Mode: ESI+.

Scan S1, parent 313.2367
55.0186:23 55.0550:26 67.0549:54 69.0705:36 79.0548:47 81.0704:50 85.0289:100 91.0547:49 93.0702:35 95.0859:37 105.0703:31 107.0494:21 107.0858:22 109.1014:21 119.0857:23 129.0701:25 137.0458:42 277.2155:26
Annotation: Ion C18H33O4+; neutral C18H32O4, RDBE 3; structure open. Observed at 153 s.
Fragment ions: m/z 55.0186 C3H3O+; m/z 55.0550 C4H7+; m/z 67.0549 C5H7+; m/z 69.0705 C5H9+; m/z 79.0548 C6H7+; m/z 81.0704 C6H9+; m/z 85.0289 C4H5O2+; m/z 91.0547 C7H7+; m/z 93.0702 C7H9+; m/z 95.0859 C7H11+; m/z 105.0703 C8H9+; m/z 107.0494 C7H7O+; m/z 107.0858 C8H11+; m/z 109.1014 C8H13+; m/z 119.0857 C9H11+; m/z 129.0701 C10H9+

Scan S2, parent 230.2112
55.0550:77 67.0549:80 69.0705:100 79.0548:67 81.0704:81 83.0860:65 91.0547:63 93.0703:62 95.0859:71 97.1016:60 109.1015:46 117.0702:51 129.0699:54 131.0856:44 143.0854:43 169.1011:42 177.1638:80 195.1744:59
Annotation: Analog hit: Amafolone | CC12CCC3C(CCC4CC(N)C(O)CC43C)C1CCC2=O | [M+H]+ | delta -76.0313 | -C6H4. Ion C13H28NO2+, neutral C13H27NO2. The formula is firmer than the structure. Observed at 154 s.
Fragment ions: m/z 55.0550 C4H7+; m/z 67.0549 C5H7+; m/z 69.0705 C5H9+; m/z 79.0548 C6H7+; m/z 81.0704 C6H9+; m/z 83.0860 C6H11+; m/z 91.0547 C7H7+; m/z 93.0703 C7H9+; m/z 95.0859 C7H11+; m/z 109.1015 C8H13+; m/z 177.1638 C13H21+ (loss of 2 H2O + NH3); m/z 195.1744 C13H23O+ (loss of H2O + NH3)

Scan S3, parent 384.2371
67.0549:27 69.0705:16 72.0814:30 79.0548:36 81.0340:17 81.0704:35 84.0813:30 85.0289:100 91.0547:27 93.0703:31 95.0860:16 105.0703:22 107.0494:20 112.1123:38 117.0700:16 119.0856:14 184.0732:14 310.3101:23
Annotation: Level 3: CAR 13:3;O2 | C20H33NO6 | [M+H]+. The places of the oxygens and of any double bond are not determined. Observed at 154 s.
Fragment ions: m/z 67.0549 C5H7+; m/z 69.0705 C5H9+; m/z 72.0814 C4H10N+; m/z 79.0548 C6H7+; m/z 81.0340 C5H5O+; m/z 81.0704 C6H9+; m/z 84.0813 C5H10N+; m/z 85.0289 C4H5O2+; m/z 91.0547 C7H7+; m/z 93.0703 C7H9+; m/z 95.0860 C7H11+; m/z 105.0703 C8H9+; m/z 107.0494 C7H7O+; m/z 112.1123 C7H14N+; m/z 117.0700 C9H9+; m/z 119.0856 C9H11+

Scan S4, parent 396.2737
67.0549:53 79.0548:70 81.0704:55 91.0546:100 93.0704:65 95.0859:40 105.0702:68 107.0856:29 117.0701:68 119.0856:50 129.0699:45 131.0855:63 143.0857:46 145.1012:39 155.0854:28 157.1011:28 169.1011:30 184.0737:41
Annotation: Formula only (level 4): ion C22H38NO5+; adduct uncertain. Observed at 157 s.
Fragment ions: m/z 67.0549 C5H7+; m/z 79.0548 C6H7+; m/z 81.0704 C6H9+; m/z 91.0546 C7H7+; m/z 93.0704 C7H9+; m/z 95.0859 C7H11+; m/z 105.0702 C8H9+; m/z 107.0856 C8H11+; m/z 117.0701 C9H9+; m/z 119.0856 C9H11+; m/z 129.0699 C10H9+; m/z 131.0855 C10H11+; m/z 143.0857 C11H11+; m/z 145.1012 C11H13+; m/z 155.0854 C12H11+; m/z 157.1011 C12H13+; m/z 169.1011 C13H13+

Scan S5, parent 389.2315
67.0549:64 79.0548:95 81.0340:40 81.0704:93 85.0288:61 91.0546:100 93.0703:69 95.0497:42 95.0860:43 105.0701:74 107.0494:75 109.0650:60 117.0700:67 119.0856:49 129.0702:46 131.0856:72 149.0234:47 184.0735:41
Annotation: Formula only (level 4): ion C23H33O5+; adduct uncertain. Observed at 158 s.
Fragment ions: m/z 67.0549 C5H7+; m/z 79.0548 C6H7+; m/z 81.0340 C5H5O+; m/z 81.0704 C6H9+; m/z 85.0288 C4H5O2+; m/z 91.0546 C7H7+; m/z 93.0703 C7H9+; m/z 95.0497 C6H7O+; m/z 95.0860 C7H11+; m/z 105.0701 C8H9+; m/z 107.0494 C7H7O+; m/z 109.0650 C7H9O+; m/z 117.0700 C9H9+; m/z 119.0856 C9H11+; m/z 129.0702 C10H9+; m/z 131.0856 C10H11+; m/z 149.0234 C8H5O3+

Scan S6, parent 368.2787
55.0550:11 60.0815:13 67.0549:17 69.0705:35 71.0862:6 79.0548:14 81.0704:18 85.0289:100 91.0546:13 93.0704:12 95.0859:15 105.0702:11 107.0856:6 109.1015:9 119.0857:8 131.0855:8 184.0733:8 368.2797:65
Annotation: Composition C21H38NO4+; not identified further. Class: Fatty Acyls. Observed at 159 s.
Fragment ions: m/z 55.0550 C4H7+; m/z 60.0815 C3H10N+; m/z 67.0549 C5H7+; m/z 69.0705 C5H9+; m/z 71.0862 C5H11+; m/z 79.0548 C6H7+; m/z 81.0704 C6H9+; m/z 85.0289 C4H5O2+; m/z 91.0546 C7H7+; m/z 93.0704 C7H9+; m/z 95.0859 C7H11+; m/z 105.0702 C8H9+; m/z 107.0856 C8H11+; m/z 109.1015 C8H13+; m/z 119.0857 C9H11+; m/z 131.0855 C10H11+; m/z 368.2797 C21H38NO4+ (precursor)

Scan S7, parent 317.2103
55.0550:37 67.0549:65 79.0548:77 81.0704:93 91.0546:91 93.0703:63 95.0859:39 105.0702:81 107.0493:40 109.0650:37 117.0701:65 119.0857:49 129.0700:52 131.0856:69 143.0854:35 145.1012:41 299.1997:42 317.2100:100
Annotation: Tentative: 7-ethenyl-1,4a,7-trimethyl-6-oxo-2,3,4,8,8a,9,10,10a-octahydrophenanthrene-1-carboxylic acid (C20H28O3, [M+H]+), C=CC1(C)CC2CCC3C(C)(C(=O)O)CCCC3(C)C2=CC1=O, or a close isomer. Could also be 9-hydroxy-1,4a-dimethyl-7-propan-2-yl-2,3,4,9,10,10a-hexahydrophenanthrene-1-carboxylic acid (CC(C)c1ccc2c(c1)C(O)CC1C(C)(C(=O)O)CCCC21C). Compound class: Lipids and lipid-like molecules / Prenol lipids. Observed at 162 s.
Fragment ions: m/z 55.0550 C4H7+; m/z 67.0549 C5H7+; m/z 79.0548 C6H7+; m/z 81.0704 C6H9+; m/z 91.0546 C7H7+; m/z 93.0703 C7H9+; m/z 95.0859 C7H11+; m/z 105.0702 C8H9+; m/z 107.0493 C7H7O+; m/z 109.0650 C7H9O+; m/z 117.0701 C9H9+; m/z 119.0857 C9H11+; m/z 129.0700 C10H9+; m/z 131.0856 C10H11+; m/z 143.0854 C11H11+; m/z 145.1012 C11H13+; m/z 317.2100 C20H29O3+ (precursor)

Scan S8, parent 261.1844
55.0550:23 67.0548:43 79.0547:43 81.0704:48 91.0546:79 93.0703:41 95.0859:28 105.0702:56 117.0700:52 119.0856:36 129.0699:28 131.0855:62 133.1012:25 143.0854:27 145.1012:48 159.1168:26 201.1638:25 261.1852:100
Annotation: Composition C17H25O2+; not identified further. Observed at 163 s.
Fragment ions: m/z 55.0550 C4H7+; m/z 67.0548 C5H7+; m/z 79.0547 C6H7+; m/z 81.0704 C6H9+; m/z 91.0546 C7H7+; m/z 93.0703 C7H9+; m/z 95.0859 C7H11+; m/z 105.0702 C8H9+; m/z 117.0700 C9H9+; m/z 119.0856 C9H11+; m/z 129.0699 C10H9+; m/z 131.0855 C10H11+; m/z 133.1012 C10H13+; m/z 143.0854 C11H11+; m/z 145.1012 C11H13+; m/z 159.1168 C12H15+; m/z 201.1638 C15H21+ (loss of C2H4O2); m/z 261.1852 C17H25O2+ (precursor)

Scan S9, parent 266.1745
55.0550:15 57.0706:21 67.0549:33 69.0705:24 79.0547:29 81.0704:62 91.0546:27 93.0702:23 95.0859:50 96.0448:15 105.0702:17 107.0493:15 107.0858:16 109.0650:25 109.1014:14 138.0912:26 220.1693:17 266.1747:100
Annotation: Composition C15H24NO3+; not identified further. Observed at 163 s.
Fragment ions: m/z 55.0550 C4H7+; m/z 57.0706 C4H9+; m/z 67.0549 C5H7+; m/z 69.0705 C5H9+; m/z 79.0547 C6H7+; m/z 81.0704 C6H9+; m/z 91.0546 C7H7+; m/z 93.0702 C7H9+; m/z 95.0859 C7H11+; m/z 105.0702 C8H9+; m/z 107.0493 C7H7O+; m/z 107.0858 C8H11+; m/z 109.0650 C7H9O+; m/z 109.1014 C8H13+; m/z 220.1693 C14H22NO+ (loss of CH2O2); m/z 266.1747 C15H24NO3+ (precursor)

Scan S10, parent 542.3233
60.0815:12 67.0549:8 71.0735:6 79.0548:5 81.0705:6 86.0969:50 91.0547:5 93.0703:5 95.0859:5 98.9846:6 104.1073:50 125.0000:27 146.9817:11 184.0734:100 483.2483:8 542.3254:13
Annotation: Composition C26H50NNaO7P+; not identified further. Another ion of the same compound would help confirm this. Observed at 167 s.
Fragment ions: m/z 60.0815 C3H10N+; m/z 67.0549 C5H7+; m/z 79.0548 C6H7+; m/z 81.0705 C6H9+; m/z 86.0969 C5H12N+; m/z 91.0547 C7H7+; m/z 93.0703 C7H9+; m/z 95.0859 C7H11+; m/z 104.1073 C5H14NO+; m/z 146.9817 C2H5NaO4P+; m/z 483.2483 C23H41NaO7P+ (loss of C3H9N); m/z 542.3254 C26H50NNaO7P+ (precursor)

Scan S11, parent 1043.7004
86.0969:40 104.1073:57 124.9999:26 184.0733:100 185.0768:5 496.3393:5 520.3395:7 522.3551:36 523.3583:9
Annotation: Composition C52H105N2O14P2+; not identified further. Class: Glycerophospholipids. Observed at 173 s.
Fragment ions: m/z 86.0969 C5H12N+; m/z 104.1073 C5H14NO+; m/z 124.9999 C2H6O4P+

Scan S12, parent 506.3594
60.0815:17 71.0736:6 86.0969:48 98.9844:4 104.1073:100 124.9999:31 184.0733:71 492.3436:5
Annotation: C26H53NO6P+; most likely C26H52NO6P as [M+H]+. No structure assigned. Class: Glycerophospholipids. Observed at 175 s.
Fragment ions: m/z 60.0815 C3H10N+; m/z 86.0969 C5H12N+; m/z 98.9844 H4O4P+; m/z 104.1073 C5H14NO+; m/z 124.9999 C2H6O4P+

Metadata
Source: Mus musculus
MS platform: Q Exactive
Extract: methanol-water (1:1)
Material: heart slices
Method: C8 column, positive mode, Q Exactive
Latitude and longitude as deposited: 35.19 N, 97.44 W
Dataset: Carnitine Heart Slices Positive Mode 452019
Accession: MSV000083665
